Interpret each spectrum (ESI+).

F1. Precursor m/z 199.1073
100.0769; 41.0
100.0973; 12.1
101.0782; 8.0
106.0665; 12.5
107.0590; 50.1 C6H7N2+
108.0684; 78.4
109.0744; 42.9 C6H9N2+
111.9843; 6.7
118.0522; 13.3
119.0446; 6.5 C3H7N2O3+
119.0583; 10.1
120.0639; 7.1 C4H10NO3+
121.0728; 58.3
122.9494; 12.4
124.0653; 9.9
125.0672; 15.8
132.0568; 7.1
133.0764; 100.0 C8H9N2+
137.0680; 13.5
153.0602; 16.0
153.0990; 15.5
162.0804; 6.7
Call: C9H15N2O3+; most likely C9H14N2O3 as [M+H]+. No structure assigned. Retention time: 129 s.
Ranked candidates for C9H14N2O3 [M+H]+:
  2-Methyl-3-(2',3',4'-trihydroxybutyl)pyrazine, Cc1nccnc1CC(O)C(O)CO, p=45%
  not listed, p=55%

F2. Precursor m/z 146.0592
101.0379; 30.4 C8H5+
104.0496; 22.8 C7H6N+
116.0484; 4.4 C8H6N+
117.0567; 100.0
118.0637; 19.5 C8H8N+
128.0493; 15.1 C9H6N+
146.0587; 30.5 C9H8NO+ (precursor)
Call: Composition C9H8NO+; not identified further. Retention time: 303 s.

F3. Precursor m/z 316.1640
106.0635; 4.2 C7H8N+
114.0414; 20.9
117.0570; 4.2
118.0639; 7.0 C8H8N+
120.0799; 10.8 C8H10N+
128.0490; 10.5 C9H6N+
130.0639; 100.0 C9H8N+
131.0676; 10.3
132.0431; 49.0 C8H6NO+
134.0582; 6.7 C8H8NO+
146.0591; 35.7 C9H8NO+
155.0592; 5.2 C10H7N2+
157.0743; 60.2 C10H9N2+
158.0584; 63.8 C10H8NO+
169.0756; 5.9 C11H9N2+
175.0842; 4.7
185.0697; 4.3 C11H9N2O+
Call: C17H22N3O3+; most likely C17H21N3O3 as [M+H]+. No structure assigned. Retention time: 459 s.
Ranked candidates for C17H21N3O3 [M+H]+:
  CC(C)CC1NC(=O)C2CC3(O)c4ccccc4NC3N2C1=O, p=46%
  CC(C)CC1NC(=O)C2CC3c4ccccc4NC3(O)N2C1=O (in silico), p=4%
  CCC(C)C1NC(=O)C2CC3(O)c4ccccc4NC3N2C1=O (in silico), p=3%
  not listed, p=47%

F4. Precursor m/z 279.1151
103.0532; 62.1 C8H7+
105.0703; 13.9 C8H9+
112.0248; 12.1
116.0472; 5.7
118.0651; 7.0 C8H8N+
120.0793; 100.0 C8H10N+
121.0711; 15.5
127.0487; 6.3 C5H7N2O2+
128.0517; 14.8 C6H10NS+
130.0635; 52.6 C9H8N+
131.0482; 39.9 C9H7O+
131.0833; 7.2
132.0782; 7.6
133.0745; 6.5 C8H9N2+
140.0527; 13.1 C7H10NS+
146.0576; 7.2
147.0913; 13.7 C9H11N2+
158.0604; 9.0 C10H8NO+
159.0903; 6.8 C10H11N2+
175.0850; 8.1 C10H11N2O+
186.0918; 14.9 C12H12NO+
219.0942; 5.7 C12H15N2S+
Call: C14H19N2O2S+; most likely C14H18N2O2S as [M+H]+. No structure assigned. Likely class: Carboxylic acids and derivatives. Retention time: 485 s.
Ranked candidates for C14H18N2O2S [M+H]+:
  3-benzyl-6-(2-methylsulfanylethyl)piperazine-2,5-dione, CSCCC1NC(=O)C(Cc2ccccc2)NC1=O (in silico), p=21%
  not listed, p=79%

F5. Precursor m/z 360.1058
109.0443; 53.5 C7H6F+
129.0691; 10.1
134.0515; 6.2
135.0593; 14.2 C9H8F+
147.0594; 7.1 C10H8F+
149.0386; 21.1
149.0750; 100.0 C10H10F+
150.0781; 4.1
177.0698; 41.2
Call: Composition C19H19FNO3S+; not identified further. Retention time: 504 s.

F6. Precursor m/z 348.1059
109.0445; 100.0 C7H6F+
129.0692; 15.0
134.0519; 12.1
135.0595; 5.9 C9H8F+
147.0598; 9.3 C10H8F+
149.0387; 16.9
149.0750; 62.5 C10H10F+
Call: Composition C18H19FNO3S+; not identified further. Retention time: 597 s.

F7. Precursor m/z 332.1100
109.0444; 100.0 C7H6F+
128.0613; 4.1
129.0689; 13.0 C10H9+
134.0516; 13.3
135.0593; 4.6 C9H8F+
147.0590; 9.5 C10H8F+
149.0383; 15.9
149.0751; 43.6 C10H10F+
Call: Composition C18H19FNO2S+; not identified further. Retention time: 689 s.

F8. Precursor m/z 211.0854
115.0536; 75.7 C9H7+
139.0532; 8.5 C11H7+
140.0486; 41.2 C10H6N+
141.0545; 4.4
142.0639; 13.6 C10H8N+
166.0636; 14.2 C12H8N+
167.0594; 32.8 C11H7N2+
168.0669; 29.9
169.0751; 100.0 C11H9N2+
192.0669; 24.1
193.0745; 33.4 C13H9N2+
Call: C13H11N2O+; most likely C13H10N2O as [M+H]+. No structure assigned. Retention time: 703 s.

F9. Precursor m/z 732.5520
109.1002; 19.2 C8H13+
111.1157; 7.1 C8H15+
121.0995; 5.9 C9H13+
123.1161; 8.7 C9H15+
135.1158; 6.3 C10H15+
137.1313; 5.2 C10H17+
239.2353; 11.9 C16H31O+
261.2538; 4.3
279.2656; 6.0 C19H35O+
313.2708; 6.5 C19H37O3+
322.3089; 6.5 C21H40NO+
353.3025; 4.9 C22H41O3+
591.5323; 100.0 C38H71O4+
592.5324; 9.3
Call: Level 3: PE 35:1 | C40H78NO8P | [M+H]+. Retention time: 945 s.

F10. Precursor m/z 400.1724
109.0439; 45.5 C7H6F+
129.0685; 15.8 C10H9+
134.0512; 7.1
135.0593; 18.4 C9H8F+
147.0590; 4.8 C10H8F+
149.0380; 23.9
149.0748; 100.0 C10H10F+
150.0795; 5.0
177.0696; 43.2
206.0948; 4.8 C15H12N+
Call: Formula only (level 4): C23H23F2NO3, [M+H]+. Retention time: 999 s.

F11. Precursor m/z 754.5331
120.9652; 59.0
145.9965; 5.7 C2H6NNaO3P+
164.0069; 100.0 C2H8NNaO4P+
239.2322; 4.8
455.2514; 5.5 C22H41NaO6P+
591.5300; 40.7
613.5139; 37.2 C38H70NaO4+
711.4895; 8.9 C38H73NaO8P+
Call: C40H78NNaO8P+; most likely C40H78NO8P as [M+Na]+. No structure assigned. Retention time: 1150 s.

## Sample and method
Source given for the study: Environmental
MS platform: Agilent 6545 LC/Q-TOF
Study design: Ex vivo communities derived from human microbiome samples were incubated with a range of drugs to study microbial drug metabolism. Runs cover drug incubations in several donor communities and in GAM medium with each drug.
Medium: GAM medium
Treatment: Prasugrel
Dataset: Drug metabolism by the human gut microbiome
Keywords: Human microbiome, drug metabolism
